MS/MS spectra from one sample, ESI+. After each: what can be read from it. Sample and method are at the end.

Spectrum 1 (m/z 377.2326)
strong (>30%): 345.2073 [C21H29O4+ (loss of CH4O)] 313.1803 [C20H25O3+ (loss of C2H8O2)] 267.1747 [C19H23O+] 173.0963 [C12H13O+] 145.0650 [C10H9O+]
medium (5-30%): 315.1956 [C20H27O3+ (loss of C2H6O2)] 299.2008 [C20H27O2+ (loss of C2H6O3)] 249.1653 239.1796 [C18H23+] 227.1438 [C16H19O+] 225.1636 [C17H21+] 211.1122 185.0964 [C13H13O+] 177.0912 [C11H13O2+] 171.1171 [C13H15+] 159.0806 [C11H11O+] 145.1013 [C11H13+] 107.0857 [C8H11+]
Call: Ion C22H33O5+, likely [M+H]+ of C22H32O5; structure open. (p = 0.99). Retention 8.9 min.

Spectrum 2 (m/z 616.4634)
strong (>30%): 175.1331 [C9H19O3+] 117.0911 [C6H13O2+]
medium (5-30%): 488.3583 233.1751 [C12H25O4+] 115.0755 [C6H11O2+] 97.0648 [C6H9O+]
weak (<5%): 99.0806 [C6H11O+]
Call: PPG (10), CC(O)COC(C)COC(C)COC(C)COC(C)COC(C)COC(C)COC(C)COC(C)COC(C)CO or a close isomer (C30H62O11, [M+NH4]+). Class: Organooxygen compounds. (p = 0.91). Retention 8.9 min.
Candidates for C30H62O11 [M+NH4]+, with the chance of each: PPG (10), CC(O)COC(C)COC(C)COC(C)COC(C)COC(C)COC(C)COC(C)COC(C)COC(C)CO, p=0.46; CC(O)COC(C)COC(C)COC(C)COC(C)COCC(C)OCC(C)OCC(C)OCC(C)OCC(C)O, p=0.10; other, p=0.44

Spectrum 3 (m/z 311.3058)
strong (>30%): 311.3061 [precursor] 172.1698 [C10H22NO+] 140.1436 [C9H18N+]
medium (5-30%): 213.1964 [C12H25N2O+ (loss of C7H14)] 205.0862 201.1964 [C11H25N2O+] 184.1698 [C11H22NO+] 130.1592 [C8H20N+]
weak (<5%): 219.1017 209.1174 149.0965 [C10H13O+]
Call: Ion C19H39N2O+, likely [M+H]+ of C19H38N2O; structure open. (p = 0.93). Retention 9.0 min.

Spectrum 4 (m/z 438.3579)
strong (>30%): 438.3583 [precursor] 420.3470 [C26H46NO3+ (loss of H2O)] 264.2688 [C18H34N+]
medium (5-30%): 421.2271 403.2128 389.2401 389.1933 371.2257 371.1832 353.2122 343.1913 121.1012 [C9H13+] 119.0855 [C9H11+] 109.1013 [C8H13+] 107.0857 [C8H11+] 95.0856 [C7H11+] 93.0700 [C7H9+] 84.0810 [C5H10N+]
Call: Composition C26H48NO4+; not identified further. (p = 0.97). Retention 9.0 min.

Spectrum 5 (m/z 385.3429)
strong (>30%): 385.3427 [precursor] 214.1802 [C12H24NO2+] 116.0706 [C5H10NO2+]
medium (5-30%): 325.3215 [C20H41N2O+ (loss of C2H4O2)]
weak (<5%): 102.0550 [C4H8NO2+]
Call: Ion C22H45N2O3+, likely [M+H]+ of C22H44N2O3; structure open. Class: Organonitrogen compounds. (p = 0.99). Retention 9.0 min.

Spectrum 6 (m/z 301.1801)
strong (>30%): 301.1802 [precursor] 283.1696 [C19H23O2+ (loss of H2O)] 283.1335
medium (5-30%): 255.1749 [C18H23O+ (loss of CH2O2)] 255.1232 241.1221 [C16H17O2+ (loss of C3H8O)] 237.1641 [C18H21+ (loss of CH2O2 + H2O)] 237.1305 199.1118 [C14H15O+] 177.0913 [C11H13O2+] 167.1068 [C10H15O2+] 149.0963 [C10H13O+] 145.1012 [C11H13+] 135.0805 [C9H11O+] 131.0858 [C10H11+] 121.1012 [C9H13+] 107.0856 [C8H11+] 93.0701 [C7H9+]
Call: Composition C19H25O3+; not identified further. (p = 1.00). Retention 9.0 min.

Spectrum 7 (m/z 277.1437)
strong (>30%): 277.1439 [precursor] 259.1695 259.1331 [C16H19O3+ (loss of H2O)] 245.1171 [C15H17O3+ (loss of CH4O)] 231.1381 [C15H19O2+ (loss of CH2O2)] 217.1228 [C14H17O2+ (loss of C2H4O2)] 203.1069 [C13H15O2+ (loss of C3H6O2)] 199.1116 [C14H15O+ (loss of C2H6O3)] 189.0914 [C12H13O2+ (loss of C4H8O2)] 157.1011 [C12H13+]
medium (5-30%): 245.1533 241.1226 [C16H17O2+ (loss of 2 H2O)] 219.1018 [C13H15O3+ (loss of C3H6O)] 217.1575 189.1273 [C13H17O+ (loss of C3H4O3)] 175.1124 [C12H15O+] 161.0966 [C11H13O+] 133.1015 [C10H13+]
Call: Composition C16H21O4+; not identified further. (p = 1.00). Retention 9.0 min.

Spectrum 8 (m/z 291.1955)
strong (>30%): 291.1955 [precursor] 273.1853 [C18H25O2+ (loss of H2O)] 231.1746 [C16H23O+ (loss of C2H4O2)]
medium (5-30%): 255.1747 [C18H23O+ (loss of 2 H2O)] 231.1396 229.1590 [C16H21O+ (loss of C2H6O2)] 215.1434 [C15H19O+ (loss of C3H8O2)] 213.1639 [C16H21+ (loss of C2H6O3)] 211.1483 [C16H19+ (loss of C2H8O3)] 203.1434 [C14H19O+ (loss of C4H8O2)] 175.1120 [C12H15O+] 171.1171 [C13H15+] 133.1013 [C10H13+] 107.0856 [C8H11+]
weak (<5%): 149.0963 [C10H13O+] 119.0856 [C9H11+] 95.0856 [C7H11+]
Call: Ion C18H27O3+, likely [M+H]+ of C18H26O3; structure open. (p = 0.97). Retention 9.0 min.

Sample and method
Source given for the study: Ocean Environmental Samples
MS platform: Q Exactive
Method: Q Exactive LC-MS
Project: 220420 PlumesBlooms EnvMetabOrbi
